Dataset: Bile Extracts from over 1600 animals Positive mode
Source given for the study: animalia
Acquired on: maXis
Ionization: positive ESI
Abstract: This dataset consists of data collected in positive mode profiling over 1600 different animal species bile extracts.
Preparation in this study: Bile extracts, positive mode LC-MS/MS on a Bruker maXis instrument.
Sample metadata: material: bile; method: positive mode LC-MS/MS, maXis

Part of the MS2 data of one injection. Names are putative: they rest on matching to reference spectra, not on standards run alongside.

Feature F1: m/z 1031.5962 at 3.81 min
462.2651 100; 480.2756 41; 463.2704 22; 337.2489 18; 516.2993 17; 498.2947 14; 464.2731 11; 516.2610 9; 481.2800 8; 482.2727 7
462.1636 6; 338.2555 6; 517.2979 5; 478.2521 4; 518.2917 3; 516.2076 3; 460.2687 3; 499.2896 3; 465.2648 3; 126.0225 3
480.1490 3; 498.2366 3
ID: Composition C52H91N2O14S2+; not identified further. Likely class: Steroids and steroid derivatives.
Ranked candidates for C26H45NO7S [2M+H]+: Taurocholic acid, CC(CCC(=O)NCCS(=O)(=O)O)C1CCC2C3C(O)CC4CC(O)CCC4(C)C3CC(O)C12C: 0.30; CC1CC(O)CC2CC(O)C3C(CC(O)C4(C)C(C(C)CCC(=O)NCCS(=O)(=O)O)CCC34)C12: 0.03; none of these: 0.67

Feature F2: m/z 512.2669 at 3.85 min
351.2303 100 C24H31O2+; 208.0630 80 C7H14NO4S+; 333.2212 53 C24H29O+; 369.2410 40 C24H33O3+; 126.0211 36 C2H8NO3S+; 335.2336 28 C24H31O+; 387.2421 26; 209.1309 22 C16H17+; 352.2309 22; 494.2568 20 C26H40NO6S+ (H2O lost)
305.2281 19 C20H33S+; 211.1455 18; 199.1498 15 C12H23S+; 197.1294 15; 223.1452 15; 213.1631 15 C16H21+; 323.2328 14; 476.2413 14; 370.2408 14 C20H36NO3S+; 512.2715 12 C26H42NO7S+ (precursor)
353.2413 12; 334.2210 12
ID: Composition C26H42NO7S+; not identified further. Likely class: Steroids and steroid derivatives.
Ranked candidates: CC(CCC(=O)NCCS(=O)(=O)O)C1CCC2C3C(O)C(O)C4CC(=O)CCC4(C)C3CC(O)C12C as [M+H-H2O]+: 0.06; CC(CCC(=O)NCCS(=O)(=O)O)C1CCC2C3C(=O)CC4CC(=O)CCC4(C)C3CC(O)C12C as [M+H]+ (in silico): 0.05; none of these: 0.89

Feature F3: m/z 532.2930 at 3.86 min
335.2343 100 C24H31O+; 460.2496 58 C26H38NO4S+ (H8O4 lost); 239.1783 49 C18H23+; 351.2315 46 C24H31O2+; 336.2368 40; 126.0218 37 C2H8NO3S+; 478.2627 31 C26H40NO5S+ (3 H2O lost); 317.2237 31 C24H29+; 208.0630 31 C7H14NO4S+; 227.1411 30 C16H19O+
211.1501 30 C13H23S+; 253.1588 26 C18H21O+; 148.0016 25; 461.2521 20; 213.1649 20 C16H21+; 257.1908 18; 197.1302 18; 352.2360 17; 353.2470 17 C24H33O2+; 209.1320 17 C16H17+
222.0798 16 C8H16NO4S+; 318.2270 15
ID: Likely formula C26H45NO8S ([M+H]+, ion C26H46NO8S+). Likely class: Steroids and steroid derivatives.
Ranked candidates for C26H45NO8S [M+H]+: CC(CCC(=O)NCCS(=O)(=O)O)C1CCC2(O)C3C(O)CC4CC(O)CC(O)C4(C)C3CCC12C: 0.04; CC(CCC(=O)NCCS(=O)(=O)O)C1CCC2C3C(O)C(O)C4CC(O)CCC4(C)C3CC(O)C12C (in silico): 0.03; CC(CCC(=O)NCCS(=O)(=O)O)C1CCC2C3C(O)CC4CC(O)CC(O)C4(C)C3CC(O)C12C (in silico): 0.03; none of these: 0.90

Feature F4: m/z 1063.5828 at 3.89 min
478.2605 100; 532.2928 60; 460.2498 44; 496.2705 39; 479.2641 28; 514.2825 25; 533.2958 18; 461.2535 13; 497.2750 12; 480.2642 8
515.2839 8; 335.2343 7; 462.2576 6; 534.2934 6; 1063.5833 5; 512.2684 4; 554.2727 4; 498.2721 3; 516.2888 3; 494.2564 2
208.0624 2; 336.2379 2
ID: Composition C52H91N2O16S2+; not identified further. Likely class: Steroids and steroid derivatives.

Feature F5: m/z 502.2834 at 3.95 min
323.2339 100 C23H31O+; 281.2263 43; 448.2487 23 C25H38NO4S+ (3 H2O lost); 185.1308 20 C14H17+; 254.1993 18; 305.2258 18 C23H29+; 126.0215 15 C2H8NO3S+; 281.1877 15; 324.2369 15; 208.0581 13
255.1782 12; 210.0630 12; 213.1309 11 C12H21OS+; 213.1658 10 C13H25S+; 279.2085 10; 336.2347 10; 255.2093 9; 267.1721 9 C19H23O+; 463.2418 9; 128.0181 9
227.1415 9 C16H19O+; 282.2287 8
ID: C25H43NO7S, [M+H]+: CC(CC(=O)NCCS(=O)(=O)O)C1CCC2C3C(O)CC4CC(O)CCC4(C)C3CC(O)C12C or an isomer (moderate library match).

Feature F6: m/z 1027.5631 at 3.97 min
514.2814 100; 496.2710 84; 478.2607 70; 460.2502 40; 532.2928 39; 515.2854 28; 497.2741 24; 479.2635 20; 335.2357 14; 461.2530 12
533.2969 11; 462.2617 9 C29H36NO4+; 498.2758 9; 353.2449 9; 480.2660 8; 516.2824 8; 534.2937 4; 250.0716 4; 336.2394 3; 371.2557 3
208.0644 3; 536.2678 3
ID: Composition C52H87N2O14S2+; not identified further. Likely class: Steroids and steroid derivatives.

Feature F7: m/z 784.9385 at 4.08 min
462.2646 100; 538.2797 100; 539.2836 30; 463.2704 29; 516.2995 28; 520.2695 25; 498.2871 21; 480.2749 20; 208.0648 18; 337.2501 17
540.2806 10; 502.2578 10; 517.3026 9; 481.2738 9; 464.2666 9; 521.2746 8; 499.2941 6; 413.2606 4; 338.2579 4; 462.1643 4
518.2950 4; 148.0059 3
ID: No annotation.

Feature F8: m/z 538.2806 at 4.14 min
148.0039 100 C2H7NNaO3S+; 484.2456 38; 500.2097 27; 413.2620 27 C24H38NaO4+; 337.2531 25; 502.2602 25; 518.2247 19; 462.2665 19; 395.2509 18 C22H37NO3S+•; 208.0629 14 C7H14NO4S+
501.2152 13; 520.2645 13; 536.2391 13; 431.2757 10; 126.0225 10 C2H8NO3S+; 463.2762 9; 519.2246 9; 338.2531 8 C16H36NO6+; 485.2520 8; 503.2643 8
359.2283 6; 319.2443 6
ID: Composition C26H45NNaO7S+; not identified further. Likely class: Steroids and steroid derivatives.

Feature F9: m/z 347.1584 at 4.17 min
241.0963 100 C14H13N2O2+; 226.0726 36 C13H10N2O2+•; 283.1065 35 C16H15N2O3+ (C2H8O2 lost); 255.1126 34 C15H15N2O2+ (C3H8O3 lost); 213.1007 18 C13H13N2O+; 240.0885 17 C14H12N2O2+•; 229.0979 14 C13H13N2O2+; 242.1000 13; 227.1161 13 C14H15N2O+; 227.0786 8
212.0953 7; 284.1113 5; 198.0801 5; 256.1154 5; 225.0639 3; 211.0869 3; 214.1049 3; 210.0904 3; 199.0849 2; 209.1048 2
ID: Likely formula C18H22N2O5 ([M+H]+, ion C18H23N2O5+).

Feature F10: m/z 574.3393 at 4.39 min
520.3076 100 C29H46NO5S+ (3 H2O lost); 502.2966 89 C29H44NO4S+ (H8O4 lost); 250.1094 59 C10H20NO4S+; 377.2820 39 C27H37O+; 521.3096 33; 503.3002 30; 126.0215 27 C2H8NO3S+; 279.2096 20 C21H27+; 253.1938 19 C19H25+; 251.1779 19 C19H23+
211.1477 16 C16H19+; 500.2773 16 C26H44O7S+•; 145.1017 15 C11H13+; 518.2938 15; 375.2645 12 C27H35O+; 159.1157 12 C12H15+; 522.3122 12; 197.1320 11 C15H17+; 378.2853 11; 395.2932 11 C27H39O2+
171.1161 10 C13H15+; 251.1146 10
ID: Likely formula C29H51NO8S ([M+H]+, ion C29H52NO8S+). Likely class: Steroids and steroid derivatives.

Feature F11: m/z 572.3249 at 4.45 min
500.2816 100 C29H42NO4S+ (H8O4 lost); 319.2418 61; 518.2901 52 C29H44NO5S+ (3 H2O lost); 236.0586 44 C8H14NO5S+; 501.2835 33; 126.0218 32 C2H8NO3S+; 520.3046 24; 185.1312 22 C14H17+; 502.2852 20; 519.2971 20 C26H47O8S+ (C3H3N lost)
213.1622 20 C16H21+; 375.2675 19 C27H35O+; 295.2389 17; 347.2702 17 C26H35+; 393.2778 16 C27H37O2+; 320.2449 16; 199.1471 16 C15H19+; 253.1933 14 C19H25+; 159.1153 13 C12H15+; 251.1777 12 C19H23+
337.2523 12; 201.1636 10 C15H21+
ID: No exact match. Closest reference: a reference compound, CC(CCC(O)C(C)C(=O)NCCS(=O)(=O)O)C1CCC2C3C(O)CC4CC(O)CCC4(C)C3CC(O)C12C ([M+H]+ 574.3408), shifted by -2.0157 (-H2). (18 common, 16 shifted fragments) Likely C29H49NO8S, observed as [M+H]+. Likely change: two fewer hydrogens (one more ring or double bond). The scaffold is a hypothesis.

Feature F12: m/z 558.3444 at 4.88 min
504.3127 100 C29H46NO4S+ (3 H2O lost); 379.2983 49 C27H39O+; 505.3165 38; 126.0213 25 C2H8NO3S+; 253.1938 23 C19H25+; 159.1175 23 C12H15+; 475.3393 22; 213.1622 22 C16H21+; 199.1474 21 C15H19+; 250.1096 20 C10H20NO4S+
145.1015 20 C11H13+; 502.2988 19; 241.1940 16 C18H25+; 255.2065 15; 457.3297 15; 227.1786 15 C17H23+; 476.3424 14; 185.1333 14 C14H17+; 380.3005 14; 248.0939 12 C10H18NO4S+
187.1482 12 C14H19+; 281.2260 12 C21H29+
ID: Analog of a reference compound (CC(CCC(O)C(C)C(=O)NCCS(=O)(=O)O)C1CCC2C3C(O)CC4CC(O)CCC4(C)C3CC(O)C12C); mass difference -15.9949, -O. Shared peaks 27, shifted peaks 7. Ion C29H52NO7S+, neutral C29H51NO7S. The formula is firmer than the structure.

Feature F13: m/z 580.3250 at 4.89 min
148.0040 100 C2H7NNaO3S+; 526.2938 56; 544.3040 19; 527.3018 19; 524.2786 11; 562.3252 8; 580.3227 7 C29H51NNaO7S+ (precursor); 525.2726 6; 578.2764 5; 560.3065 5
545.3165 5; 528.2992 5; 150.0013 4; 563.3165 4; 401.2712 4; 577.2737 4; 542.2704 4; 506.3081 3; 542.2997 3; 504.3124 3
142.9394 3; 457.3298 2
ID: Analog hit: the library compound | CC(CCC(O)C(C)C(=O)NCCS(=O)(=O)O)C1CCC2C3C(O)CC4CC(O)CCC4(C)C3CC(O)C12C | [M+Na]+ | delta -15.9949 | -O. 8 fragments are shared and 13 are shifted. That gives C29H51NO7S ([M+Na]+). The formula is firmer than the structure.

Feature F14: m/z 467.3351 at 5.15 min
413.3016 100 C27H41O3+ (3 H2O lost); 157.0867 50 C8H13O3+; 213.1627 49 C16H21+; 253.1942 44 C19H25+; 395.2937 42 C27H39O2+ (H8O4 lost); 201.1612 40; 159.1151 40; 255.2110 36 C19H27+; 281.2250 36; 414.3084 31
161.1323 28 C12H17+; 185.1314 28 C14H17+; 147.1181 23; 187.1484 22 C14H19+; 175.1488 22 C13H19+; 145.1015 22 C11H13+; 396.2965 21; 199.1481 20 C15H19+; 227.1774 20 C17H23+; 241.1921 19
95.0842 17 C7H11+; 173.1299 17
ID: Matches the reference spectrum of Varanic acid. Formula C27H46O6, ion [M+H]+, structure CC(CCC(O)C(C)C(=O)O)C1CCC2C3C(O)CC4CC(O)CCC4(C)C3CC(O)C12C. Compound class: Steroids and steroid derivatives.

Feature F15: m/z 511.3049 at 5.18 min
395.3289 100; 413.3432 70; 253.1953 54 C19H25+; 377.3174 41; 199.1444 38; 271.2029 37; 396.3299 36; 431.3392 36; 213.1649 36 C16H21+; 145.1006 36 C11H13+
123.1151 34; 147.1172 29 C11H15+; 201.1619 27 C15H21+; 396.3007 27; 161.1328 25 C12H17+; 281.2267 25 C21H29+; 107.0842 24 C8H11+; 269.2256 24 C20H29+; 225.1622 23 C17H21+; 379.2958 23
397.3106 23; 159.1164 23 C12H15+
ID: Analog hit: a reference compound | CC(CCCC(C)(O)COS(=O)(=O)O)C1CCC2C3C(O)CC4CC(O)CCC4(C)C3CC(O)C12C | [M+H-2H2O]+ | delta +14.0157 | +CH2. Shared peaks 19, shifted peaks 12. Ion formula C28H47O6S+. The scaffold is a hypothesis.

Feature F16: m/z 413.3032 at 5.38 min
311.2354 100 C22H31O+; 395.2994 78; 185.1317 71 C14H17+; 187.1465 71 C14H19+; 147.1158 55 C11H15+; 199.1447 54; 377.2778 49; 209.1305 43 C16H17+; 171.1146 41; 107.0845 41 C8H11+
159.1176 38 C12H15+; 119.0874 38; 265.1933 36 C20H25+; 211.1453 35; 173.1330 34 C13H17+; 183.1187 32; 253.1928 30 C19H25+; 125.0964 30 C8H13O+; 251.1767 30; 252.1848 29 C19H24+•
269.1838 28; 161.1319 27 C12H17+
ID: Composition C27H41O3+; not identified further.
Ranked candidates: CC(CCC(=O)C(C)(C)O)C1CCC2C3=CC=C4CC(O)CC(O)C4(C)C3CCC21C as [M+H-H2O]+: 0.07; Calcipotriol, C=C1C(=CC=C2CCCC3(C)C2CCC3C(C)C=CC(O)C2CC2)CC(O)CC1O as [M+H]+: 0.06; CC(CCC(=O)C(C)(C)O)C1CCC2C3C(O)C=C4CC(O)CCC4(C)C3CC(O)C12C as [M+H-2H2O]+ (in silico): 0.04; none of these: 0.83

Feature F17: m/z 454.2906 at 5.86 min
313.2715 100 C19H37O3+; 314.2741 21; 282.2788 18 C18H36NO+; 283.2776 4; 155.0110 4 C3H8O5P+; 239.2386 4; 109.1013 3; 95.0860 3; 314.2173 2; 173.0278 2
ID: [M+H]+ of LPE 16:0, C21H44NO7P (rule-based lipid annotation). The spectrum gives chain length, not branching or attachment site.

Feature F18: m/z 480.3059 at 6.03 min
339.2863 100 C21H39O3+; 340.2890 25; 308.2913 19; 184.0723 13 C5H15NO4P+; 104.1066 10 C5H14NO+; 98.9845 6 H4O4P+; 155.0089 5 C3H8O5P+; 265.2513 4 C18H33O+; 109.1008 4; 309.2989 4
121.1039 4; 173.0203 4; 135.1137 4; 341.2892 3; 95.0854 3; 149.1308 3; 216.0586 2; 107.0842 2; 97.1013 2; 247.2424 2
ID: Composition C23H47NO7P+; not identified further. Likely class: Glycerophospholipids.

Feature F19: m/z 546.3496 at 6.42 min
487.2779 100 C23H45NaO7P+ (C3H9N lost); 104.1074 29 C5H14NO+; 488.2773 25; 146.9821 23 C2H5NaO4P+; 341.3029 21 C21H41O3+; 546.3519 10 C26H54NNaO7P+ (precursor); 489.2837 6; 443.2503 5 C21H41NaO6P+; 342.3011 4
ID: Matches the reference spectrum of LPC 18:0: C26H54NO7P, ion [M+Na]+. The spectrum gives chain length, not branching or attachment site.

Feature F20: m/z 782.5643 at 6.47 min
184.0727 100; 146.9800 22; 599.5001 10; 577.5164 5; 723.4927 5 C39H73NaO8P+ (C3H9N lost); 600.5042 3; 724.4955 3; 164.9951 2
ID: Composition C42H82NNaO8P+; not identified further. Likely class: Glycerophospholipids.

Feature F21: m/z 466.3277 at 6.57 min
294.3128 100 C20H40N+; 312.3230 24 C20H42NO+; 295.3191 23; 463.3030 9; 313.3302 5; 155.0134 5; 466.3237 4 C23H49NO6P+ (precursor); 392.2967 4; 184.0764 3; 464.3050 3
98.9830 3; 154.9966 2; 296.3227 2
ID: Likely formula C23H48NO6P ([M+H]+, ion C23H49NO6P+). Likely class: Glycerophospholipids.
Ranked candidates for C23H48NO6P [M+H]+: CCCCCCCCC=CCCCCCCCCNCCOP(=O)(O)OCC(O)CO (in silico): 0.09; none of these: 0.91

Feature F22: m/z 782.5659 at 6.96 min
184.0725 100; 146.9810 34 C2H5NaO4P+; 599.4968 16; 782.5683 10 C42H82NNaO8P+ (precursor); 577.5183 10; 723.4938 10 C39H73NaO8P+ (C3H9N lost); 600.5039 7 C33H72NNaO4P+; 724.4873 4 C38H72NNaO8P+ (C4H10 lost); 578.5273 4; 185.0739 2
601.5110 2
ID: Composition C42H82NNaO8P+; not identified further. Likely class: Glycerophospholipids.

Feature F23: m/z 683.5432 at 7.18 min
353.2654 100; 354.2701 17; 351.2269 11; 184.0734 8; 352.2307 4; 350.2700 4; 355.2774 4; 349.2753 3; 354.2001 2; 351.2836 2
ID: Composition C38H76NaO8+; not identified further.

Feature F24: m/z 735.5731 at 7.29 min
379.2792 100 C21H40NaO4+; 380.2830 23; 184.0731 15 C9H12O4+•; 381.2852 3
ID: Composition C42H80NaO8+; not identified further. Likely class: Glycerolipids.

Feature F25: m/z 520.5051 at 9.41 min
264.2661 100 C18H34N+; 265.2713 22; 282.2774 15 C18H36NO+; 252.2676 12 C17H34N+; 299.0587 9; 167.0545 7; 517.4473 5; 264.2085 5; 283.2790 4; 225.0363 3
344.9807 3; 518.4305 3; 256.2598 3; 517.4104 2; 253.2686 2
ID: [M+H-H2O]+ of Cer 18:1;O2/16:0, C34H67NO3 (rule-based lipid annotation). Double-bond positions are not determined.
